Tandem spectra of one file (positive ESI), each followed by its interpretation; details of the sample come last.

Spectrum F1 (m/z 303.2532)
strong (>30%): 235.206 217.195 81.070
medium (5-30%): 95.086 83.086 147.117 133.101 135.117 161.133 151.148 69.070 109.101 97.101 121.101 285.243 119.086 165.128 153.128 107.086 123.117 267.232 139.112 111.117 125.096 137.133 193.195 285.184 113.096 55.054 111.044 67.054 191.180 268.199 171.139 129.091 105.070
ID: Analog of Nephrosteranic acid (CCCCCCCCCCCC1OC(=O)C(C)C1C(=O)O); mass difference +4.0313, +H4. So [M+H]+ of C17H34O4. The link is tentative. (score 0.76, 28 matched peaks). Retention time: 18.8 min.
Annotated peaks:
m/z 55.054 C4H7+
m/z 67.054 C5H7+
m/z 69.070 C5H9+
m/z 81.070 C6H9+
m/z 83.086 C6H11+
m/z 95.086 C7H11+
m/z 97.101 C7H13+
m/z 105.070 C8H9+
m/z 107.086 C8H11+
m/z 109.101 C8H13+
m/z 111.117 C8H15+
m/z 113.096 C7H13O+
m/z 119.086 C9H11+
m/z 123.117 C9H15+
m/z 129.091 C7H13O2+
m/z 133.101 C10H13+
m/z 135.117 C10H15+
m/z 137.133 C10H17+
m/z 147.117 C11H15+
m/z 151.148 C11H19+
m/z 161.133 C12H17+
m/z 193.195 C14H25+
m/z 217.195 C16H25+ (loss of CH10O4)
m/z 235.206 C16H27O+ (loss of CH8O3)
m/z 267.232 C17H31O2+ (loss of 2 H2O)
m/z 285.243 C17H33O3+ (loss of H2O)

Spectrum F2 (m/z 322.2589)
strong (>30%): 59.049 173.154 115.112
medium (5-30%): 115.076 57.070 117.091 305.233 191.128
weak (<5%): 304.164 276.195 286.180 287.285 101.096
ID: C16H36NO5+; most likely C16H32O5 as [M+NH4]+. No structure assigned. Class: Organooxygen compounds. Retention time: 18.9 min.
Annotated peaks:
m/z 57.070 C4H9+
m/z 59.049 C3H7O+
m/z 115.076 C6H11O2+
m/z 115.112 C7H15O+
m/z 117.091 C6H13O2+
m/z 173.154 C10H21O2+
m/z 191.128 C9H19O4+
m/z 305.233 C16H33O5+ (loss of NH3)

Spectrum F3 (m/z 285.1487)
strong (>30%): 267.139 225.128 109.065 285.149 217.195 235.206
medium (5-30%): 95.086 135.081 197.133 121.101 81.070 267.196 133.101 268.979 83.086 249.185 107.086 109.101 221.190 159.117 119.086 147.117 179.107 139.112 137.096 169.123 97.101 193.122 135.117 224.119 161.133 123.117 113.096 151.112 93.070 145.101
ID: The ion is C18H21O3+. Retention time: 18.9 min.
Annotated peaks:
m/z 81.070 C6H9+
m/z 83.086 C6H11+
m/z 93.070 C7H9+
m/z 95.086 C7H11+
m/z 97.101 C7H13+
m/z 107.086 C8H11+
m/z 109.065 C7H9O+
m/z 109.101 C8H13+
m/z 113.096 C7H13O+
m/z 119.086 C9H11+
m/z 123.117 C9H15+
m/z 133.101 C10H13+
m/z 135.081 C9H11O+
m/z 135.117 C10H15+
m/z 137.096 C9H13O+
m/z 139.112 C9H15O+
m/z 145.101 C11H13+
m/z 147.117 C11H15+
m/z 151.112 C10H15O+
m/z 159.117 C12H15+
m/z 161.133 C12H17+
m/z 169.123 C10H17O2+
m/z 179.107 C11H15O2+
m/z 193.122 C12H17O2+ (loss of C6H4O)
m/z 197.133 C15H17+ (loss of C3H4O3)
m/z 225.128 C16H17O+ (loss of C2H4O2)
m/z 267.139 C18H19O2+ (loss of H2O)
m/z 285.149 C18H21O3+ precursor

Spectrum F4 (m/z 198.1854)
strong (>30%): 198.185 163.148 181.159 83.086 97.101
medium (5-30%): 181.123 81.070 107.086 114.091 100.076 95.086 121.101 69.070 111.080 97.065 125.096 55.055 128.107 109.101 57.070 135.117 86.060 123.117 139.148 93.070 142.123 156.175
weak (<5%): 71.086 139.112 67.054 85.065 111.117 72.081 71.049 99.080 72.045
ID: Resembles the [M+H-H2O]+ spectrum of 12-Hydroxy lauric acid (O=C(O)CCCCCCCCCCCO, m/z 199.1693); the precursor differs by +HN -O. Ion formula C12H24NO+. Reads as O replaced by NH (such as acid to amide). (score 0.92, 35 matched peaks). Retention time: 18.9 min.
Annotated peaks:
m/z 55.055 C4H7+
m/z 57.070 C4H9+
m/z 67.054 C5H7+
m/z 69.070 C5H9+
m/z 71.049 C4H7O+
m/z 71.086 C5H11+
m/z 72.081 C4H10N+
m/z 81.070 C6H9+
m/z 83.086 C6H11+
m/z 85.065 C5H9O+
m/z 93.070 C7H9+
m/z 95.086 C7H11+
m/z 97.065 C6H9O+
m/z 97.101 C7H13+
m/z 99.080 C6H11O+ (loss of C6H13N)
m/z 100.076 C5H10NO+ (loss of C7H14)
m/z 107.086 C8H11+ (loss of C4H13NO)
m/z 109.101 C8H13+ (loss of C4H11NO)
m/z 111.080 C7H11O+ (loss of C5H13N)
m/z 111.117 C8H15+ (loss of C4H9NO)
m/z 114.091 C6H12NO+ (loss of C6H12)
m/z 123.117 C9H15+ (loss of C3H9NO)
m/z 125.096 C8H13O+ (loss of C4H11N)
m/z 128.107 C7H14NO+ (loss of C5H10)
m/z 135.117 C10H15+ (loss of C2H9NO)
m/z 139.112 C9H15O+ (loss of C3H9N)
m/z 139.148 C10H19+ (loss of C2H5NO)
m/z 142.123 C8H16NO+ (loss of C4H8)
m/z 163.148 C12H19+ (loss of H2O + NH3)
m/z 181.159 C12H21O+ (loss of NH3)
m/z 198.185 C12H24NO+ precursor

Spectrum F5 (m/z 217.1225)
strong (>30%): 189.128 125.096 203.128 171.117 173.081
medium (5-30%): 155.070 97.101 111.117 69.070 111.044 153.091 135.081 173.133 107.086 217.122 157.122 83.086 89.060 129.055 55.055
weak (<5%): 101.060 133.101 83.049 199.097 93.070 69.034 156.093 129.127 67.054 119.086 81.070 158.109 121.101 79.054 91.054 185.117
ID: The ion is C14H17O2+. Retention time: 19.0 min.
Annotated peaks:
m/z 55.055 C4H7+
m/z 69.070 C5H9+
m/z 83.086 C6H11+
m/z 97.101 C7H13+
m/z 101.060 C5H9O2+
m/z 107.086 C8H11+
m/z 111.044 C6H7O2+
m/z 125.096 C8H13O+ (loss of C6H4O)
m/z 135.081 C9H11O+ (loss of C5H6O)
m/z 153.091 C9H13O2+ (loss of C5H4)
m/z 171.117 C13H15+ (loss of CH2O2)
m/z 173.133 C13H17+ (loss of CO2)
m/z 189.128 C13H17O+ (loss of CO)
m/z 217.122 C14H17O2+ precursor

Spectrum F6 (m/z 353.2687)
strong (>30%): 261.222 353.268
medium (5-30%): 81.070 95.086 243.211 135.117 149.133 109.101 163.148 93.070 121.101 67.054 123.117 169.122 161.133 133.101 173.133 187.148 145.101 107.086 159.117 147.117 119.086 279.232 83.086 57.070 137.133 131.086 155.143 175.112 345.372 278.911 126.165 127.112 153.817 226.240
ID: The ion is C21H37O4+. Retention time: 19.0 min.
Annotated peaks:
m/z 57.070 C4H9+
m/z 67.054 C5H7+
m/z 81.070 C6H9+
m/z 83.086 C6H11+
m/z 93.070 C7H9+
m/z 95.086 C7H11+
m/z 107.086 C8H11+
m/z 109.101 C8H13+
m/z 119.086 C9H11+
m/z 123.117 C9H15+
m/z 127.112 C8H15O+
m/z 131.086 C10H11+
m/z 133.101 C10H13+
m/z 135.117 C10H15+
m/z 137.133 C10H17+
m/z 145.101 C11H13+
m/z 147.117 C11H15+
m/z 149.133 C11H17+
m/z 155.143 C10H19O+
m/z 159.117 C12H15+
m/z 161.133 C12H17+
m/z 163.148 C12H19+
m/z 169.122 C10H17O2+
m/z 173.133 C13H17+
m/z 175.112 C12H15O+
m/z 187.148 C14H19+
m/z 243.211 C18H27+
m/z 261.222 C18H29O+ (loss of C3H8O3)
m/z 279.232 C18H31O2+ (loss of C3H6O2)
m/z 353.268 C21H37O4+ precursor

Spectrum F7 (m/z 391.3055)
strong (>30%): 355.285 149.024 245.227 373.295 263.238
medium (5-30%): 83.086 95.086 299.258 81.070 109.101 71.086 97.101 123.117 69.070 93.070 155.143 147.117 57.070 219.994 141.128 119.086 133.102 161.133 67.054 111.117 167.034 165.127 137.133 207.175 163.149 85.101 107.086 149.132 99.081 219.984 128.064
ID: C21H43O6+; most likely C21H42O6 as [M+H]+. No structure assigned. Retention time: 19.1 min.
Annotated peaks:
m/z 57.070 C4H9+
m/z 67.054 C5H7+
m/z 69.070 C5H9+
m/z 71.086 C5H11+
m/z 81.070 C6H9+
m/z 83.086 C6H11+
m/z 85.101 C6H13+
m/z 93.070 C7H9+
m/z 95.086 C7H11+
m/z 97.101 C7H13+
m/z 99.081 C6H11O+
m/z 107.086 C8H11+
m/z 109.101 C8H13+
m/z 111.117 C8H15+
m/z 119.086 C9H11+
m/z 123.117 C9H15+
m/z 133.102 C10H13+
m/z 137.133 C10H17+
m/z 141.128 C9H17O+
m/z 147.117 C11H15+
m/z 149.132 C11H17+
m/z 155.143 C10H19O+
m/z 161.133 C12H17+
m/z 163.149 C12H19+
m/z 165.127 C11H17O+
m/z 207.175 C14H23O+
m/z 245.227 C18H29+
m/z 263.238 C18H31O+
m/z 299.258 C18H35O3+ (loss of C3H8O3)
m/z 355.285 C21H39O4+ (loss of 2 H2O)
m/z 373.295 C21H41O5+ (loss of H2O)

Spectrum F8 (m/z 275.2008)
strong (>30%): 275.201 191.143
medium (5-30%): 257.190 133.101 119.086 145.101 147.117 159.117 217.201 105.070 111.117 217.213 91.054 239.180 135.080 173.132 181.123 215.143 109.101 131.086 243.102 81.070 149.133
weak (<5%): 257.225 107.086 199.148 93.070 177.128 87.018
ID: The ion is C18H27O2+. Retention time: 19.2 min.
Annotated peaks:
m/z 81.070 C6H9+
m/z 91.054 C7H7+
m/z 93.070 C7H9+
m/z 105.070 C8H9+
m/z 107.086 C8H11+
m/z 109.101 C8H13+
m/z 111.117 C8H15+
m/z 119.086 C9H11+
m/z 131.086 C10H11+
m/z 133.101 C10H13+
m/z 135.080 C9H11O+
m/z 145.101 C11H13+
m/z 147.117 C11H15+
m/z 149.133 C11H17+
m/z 159.117 C12H15+
m/z 173.132 C13H17+
m/z 177.128 C12H17O+ (loss of C6H10O)
m/z 181.123 C11H17O2+ (loss of C7H10)
m/z 191.143 C13H19O+ (loss of C5H8O)
m/z 199.148 C15H19+ (loss of C3H8O2)
m/z 215.143 C15H19O+ (loss of C3H8O)
m/z 239.180 C18H23+ (loss of 2 H2O)
m/z 257.190 C18H25O+ (loss of H2O)
m/z 275.201 C18H27O2+ precursor

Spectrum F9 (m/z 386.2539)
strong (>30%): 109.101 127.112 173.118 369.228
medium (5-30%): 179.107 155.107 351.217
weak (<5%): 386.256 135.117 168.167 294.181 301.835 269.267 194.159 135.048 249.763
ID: C20H36NO6+; most likely C20H32O6 as [M+NH4]+. No structure assigned. Retention time: 19.2 min.
Annotated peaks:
m/z 109.101 C8H13+
m/z 127.112 C8H15O+
m/z 155.107 C9H15O2+
m/z 173.118 C9H17O3+
m/z 179.107 C11H15O2+
m/z 351.217 C20H31O5+ (loss of H2O + NH3)
m/z 369.228 C20H33O6+ (loss of NH3)
m/z 386.256 C20H36NO6+ precursor

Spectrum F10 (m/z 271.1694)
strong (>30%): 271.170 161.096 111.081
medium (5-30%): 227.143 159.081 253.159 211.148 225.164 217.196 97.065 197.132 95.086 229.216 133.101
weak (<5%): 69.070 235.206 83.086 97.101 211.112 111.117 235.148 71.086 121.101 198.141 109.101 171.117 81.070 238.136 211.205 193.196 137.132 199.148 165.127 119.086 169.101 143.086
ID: The ion is C18H23O2+. Retention time: 19.5 min.
Annotated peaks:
m/z 69.070 C5H9+
m/z 71.086 C5H11+
m/z 81.070 C6H9+
m/z 83.086 C6H11+
m/z 95.086 C7H11+
m/z 97.065 C6H9O+
m/z 97.101 C7H13+
m/z 109.101 C8H13+
m/z 111.081 C7H11O+
m/z 111.117 C8H15+
m/z 119.086 C9H11+
m/z 133.101 C10H13+
m/z 137.132 C10H17+
m/z 143.086 C11H11+
m/z 159.081 C11H11O+
m/z 161.096 C11H13O+
m/z 165.127 C11H17O+
m/z 169.101 C13H13+
m/z 171.117 C13H15+
m/z 197.132 C15H17+ (loss of C3H6O2)
m/z 199.148 C15H19+ (loss of C3H4O2)
m/z 211.112 C15H15O+ (loss of C3H8O)
m/z 211.148 C16H19+ (loss of C2H4O2)
m/z 225.164 C17H21+ (loss of CH2O2)
m/z 227.143 C16H19O+ (loss of C2H4O)
m/z 235.148 C18H19+ (loss of 2 H2O)
m/z 253.159 C18H21O+ (loss of H2O)
m/z 271.170 C18H23O2+ precursor

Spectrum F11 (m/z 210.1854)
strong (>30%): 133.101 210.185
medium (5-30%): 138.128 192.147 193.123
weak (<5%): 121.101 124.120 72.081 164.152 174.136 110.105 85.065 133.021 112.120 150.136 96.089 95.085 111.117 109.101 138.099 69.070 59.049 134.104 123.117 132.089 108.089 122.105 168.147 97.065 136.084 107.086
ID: The ion is C13H24NO+. Retention time: 19.5 min.
Annotated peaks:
m/z 133.101 C10H13+ (loss of C3H11NO)
m/z 138.128 C9H16N+ (loss of C4H8O)
m/z 210.185 C13H24NO+ precursor

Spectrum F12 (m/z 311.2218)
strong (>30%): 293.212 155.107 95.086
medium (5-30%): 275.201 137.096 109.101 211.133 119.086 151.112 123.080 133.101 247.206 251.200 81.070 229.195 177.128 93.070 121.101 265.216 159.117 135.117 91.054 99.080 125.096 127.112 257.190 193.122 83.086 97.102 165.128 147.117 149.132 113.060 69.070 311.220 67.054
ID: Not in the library, but it fragments like FA 18:2;O offset by +13.9793 = +O -H2. Likely C18H30O4, observed as [M+H]+. The link is tentative. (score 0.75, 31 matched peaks). Retention time: 19.5 min.
Annotated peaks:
m/z 81.070 C6H9+
m/z 83.086 C6H11+
m/z 93.070 C7H9+
m/z 95.086 C7H11+
m/z 97.102 C7H13+
m/z 99.080 C6H11O+
m/z 109.101 C8H13+
m/z 113.060 C6H9O2+
m/z 119.086 C9H11+
m/z 123.080 C8H11O+
m/z 127.112 C8H15O+
m/z 133.101 C10H13+
m/z 135.117 C10H15+
m/z 137.096 C9H13O+
m/z 147.117 C11H15+
m/z 149.132 C11H17+
m/z 151.112 C10H15O+
m/z 159.117 C12H15+
m/z 165.128 C11H17O+
m/z 177.128 C12H17O+
m/z 193.122 C12H17O2+
m/z 247.206 C17H27O+ (loss of CH2O2 + H2O)
m/z 257.190 C18H25O+ (loss of 3 H2O)
m/z 265.216 C17H29O2+ (loss of CH2O2)
m/z 275.201 C18H27O2+ (loss of 2 H2O)
m/z 293.212 C18H29O3+ (loss of H2O)
m/z 311.220 C18H31O4+ precursor

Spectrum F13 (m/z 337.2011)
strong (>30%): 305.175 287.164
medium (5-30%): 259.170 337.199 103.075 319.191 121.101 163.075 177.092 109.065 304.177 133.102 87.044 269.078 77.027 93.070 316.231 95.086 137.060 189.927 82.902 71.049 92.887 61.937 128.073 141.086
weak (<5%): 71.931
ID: The ion is C19H29O5+. Retention time: 19.6 min.
Annotated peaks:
m/z 71.049 C4H7O+
m/z 87.044 C4H7O2+
m/z 93.070 C7H9+
m/z 95.086 C7H11+
m/z 103.075 C5H11O2+
m/z 109.065 C7H9O+
m/z 133.102 C10H13+
m/z 137.060 C8H9O2+
m/z 163.075 C10H11O2+
m/z 177.092 C11H13O2+
m/z 259.170 C17H23O2+ (loss of C2H6O3)
m/z 287.164 C18H23O3+ (loss of CH6O2)
m/z 305.175 C18H25O4+ (loss of CH4O)
m/z 319.191 C19H27O4+ (loss of H2O)
m/z 337.199 C19H29O5+ precursor

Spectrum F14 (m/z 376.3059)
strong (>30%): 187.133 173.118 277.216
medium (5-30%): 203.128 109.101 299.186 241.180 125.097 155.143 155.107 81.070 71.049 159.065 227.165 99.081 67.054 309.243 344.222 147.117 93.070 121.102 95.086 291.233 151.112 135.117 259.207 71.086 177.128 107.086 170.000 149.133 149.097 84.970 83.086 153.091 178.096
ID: C20H42NO5+; most likely C20H38O5 as [M+NH4]+. No structure assigned. Class: Fatty Acyls. Retention time: 19.7 min.
Annotated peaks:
m/z 67.054 C5H7+
m/z 71.049 C4H7O+
m/z 71.086 C5H11+
m/z 81.070 C6H9+
m/z 83.086 C6H11+
m/z 93.070 C7H9+
m/z 95.086 C7H11+
m/z 99.081 C6H11O+
m/z 107.086 C8H11+
m/z 109.101 C8H13+
m/z 125.097 C8H13O+
m/z 135.117 C10H15+
m/z 147.117 C11H15+
m/z 149.097 C10H13O+
m/z 149.133 C11H17+
m/z 151.112 C10H15O+
m/z 153.091 C9H13O2+
m/z 155.107 C9H15O2+
m/z 155.143 C10H19O+
m/z 159.065 C7H11O4+
m/z 173.118 C9H17O3+
m/z 177.128 C12H17O+
m/z 187.133 C10H19O3+
m/z 203.128 C10H19O4+
m/z 277.216 C18H29O2+ (loss of C2H13NO3)
m/z 291.233 C19H31O2+ (loss of CH11NO3)
m/z 309.243 C19H33O3+ (loss of CH9NO2)

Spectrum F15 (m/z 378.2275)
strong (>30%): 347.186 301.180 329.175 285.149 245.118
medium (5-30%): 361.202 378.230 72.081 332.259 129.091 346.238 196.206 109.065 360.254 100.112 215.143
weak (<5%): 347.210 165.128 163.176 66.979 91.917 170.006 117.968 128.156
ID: The ion is C21H32NO5+. Retention time: 19.7 min.
Annotated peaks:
m/z 109.065 C7H9O+
m/z 129.091 C7H13O2+
m/z 165.128 C11H17O+
m/z 196.206 C13H26N+
m/z 215.143 C15H19O+
m/z 245.118 C15H17O3+
m/z 285.149 C18H21O3+ (loss of C3H11NO2)
m/z 301.180 C19H25O3+ (loss of C2H7NO2)
m/z 329.175 C20H25O4+ (loss of CH7NO)
m/z 347.186 C20H27O5+ (loss of CH5N)
m/z 361.202 C21H29O5+ (loss of NH3)
m/z 378.230 C21H32NO5+ precursor

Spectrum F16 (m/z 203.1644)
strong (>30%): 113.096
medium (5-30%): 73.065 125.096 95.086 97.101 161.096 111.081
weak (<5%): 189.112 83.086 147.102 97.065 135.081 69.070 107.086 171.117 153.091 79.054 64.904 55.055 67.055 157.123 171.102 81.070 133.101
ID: C11H23O3+; most likely C11H22O3 as [M+H]+. No structure assigned. Retention time: 19.7 min.
Annotated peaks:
m/z 73.065 C4H9O+
m/z 95.086 C7H11+
m/z 97.101 C7H13+
m/z 111.081 C7H11O+ (loss of C4H12O2)
m/z 113.096 C7H13O+ (loss of C4H10O2)
m/z 125.096 C8H13O+ (loss of C3H10O2)

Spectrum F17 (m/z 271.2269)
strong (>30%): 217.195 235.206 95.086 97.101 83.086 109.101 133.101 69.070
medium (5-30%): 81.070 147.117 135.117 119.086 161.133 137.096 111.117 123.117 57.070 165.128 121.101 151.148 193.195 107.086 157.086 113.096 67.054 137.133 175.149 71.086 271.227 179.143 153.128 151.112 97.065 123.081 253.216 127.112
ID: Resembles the [M+H]+ spectrum of 12-Hydroxy lauric acid (O=C(O)CCCCCCCCCCCO, m/z 217.1798); the precursor differs by +C4H6. Ion C16H31O3+, neutral C16H30O3. The link is tentative. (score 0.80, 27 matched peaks). Retention time: 20.0 min.
Annotated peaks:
m/z 57.070 C4H9+
m/z 67.054 C5H7+
m/z 69.070 C5H9+
m/z 71.086 C5H11+
m/z 81.070 C6H9+
m/z 83.086 C6H11+
m/z 95.086 C7H11+
m/z 97.065 C6H9O+
m/z 97.101 C7H13+
m/z 107.086 C8H11+
m/z 109.101 C8H13+
m/z 111.117 C8H15+
m/z 113.096 C7H13O+
m/z 123.117 C9H15+
m/z 127.112 C8H15O+
m/z 133.101 C10H13+
m/z 135.117 C10H15+
m/z 137.096 C9H13O+
m/z 137.133 C10H17+
m/z 147.117 C11H15+
m/z 151.148 C11H19+
m/z 153.128 C10H17O+
m/z 175.149 C13H19+ (loss of C3H12O3)
m/z 193.195 C14H25+ (loss of C2H6O3)
m/z 217.195 C16H25+ (loss of 3 H2O)
m/z 235.206 C16H27O+ (loss of 2 H2O)
m/z 253.216 C16H29O2+ (loss of H2O)
m/z 271.227 C16H31O3+ precursor

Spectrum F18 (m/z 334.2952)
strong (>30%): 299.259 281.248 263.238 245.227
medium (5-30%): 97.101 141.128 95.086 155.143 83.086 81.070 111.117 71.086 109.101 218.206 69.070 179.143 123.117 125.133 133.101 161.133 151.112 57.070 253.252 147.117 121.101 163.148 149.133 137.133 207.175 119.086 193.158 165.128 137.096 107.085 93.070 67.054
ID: Tentative: 9,10-Dihydroxystearic acid (C18H36O4, [M+NH4]+), C(CCC)CCCCC(O)C(O)CCCCCCCC(=O)O, or a close isomer. Chain, branch and double-bond positions are not determined. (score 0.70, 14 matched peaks). Retention time: 20.1 min.
Annotated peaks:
m/z 57.070 C4H9+
m/z 67.054 C5H7+
m/z 69.070 C5H9+
m/z 71.086 C5H11+
m/z 81.070 C6H9+
m/z 83.086 C6H11+
m/z 95.086 C7H11+
m/z 97.101 C7H13+
m/z 109.101 C8H13+
m/z 245.227 C18H29+ (loss of H11NO4)
m/z 263.238 C18H31O+ (loss of H9NO3)
m/z 281.248 C18H33O2+ (loss of 2 H2O + NH3)
m/z 299.259 C18H35O3+ (loss of H2O + NH3)

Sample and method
Source given for the study: environmental samples
Extract: PPL solid-phase extraction
Method: laboratory 24
Material: algae extract
Dataset: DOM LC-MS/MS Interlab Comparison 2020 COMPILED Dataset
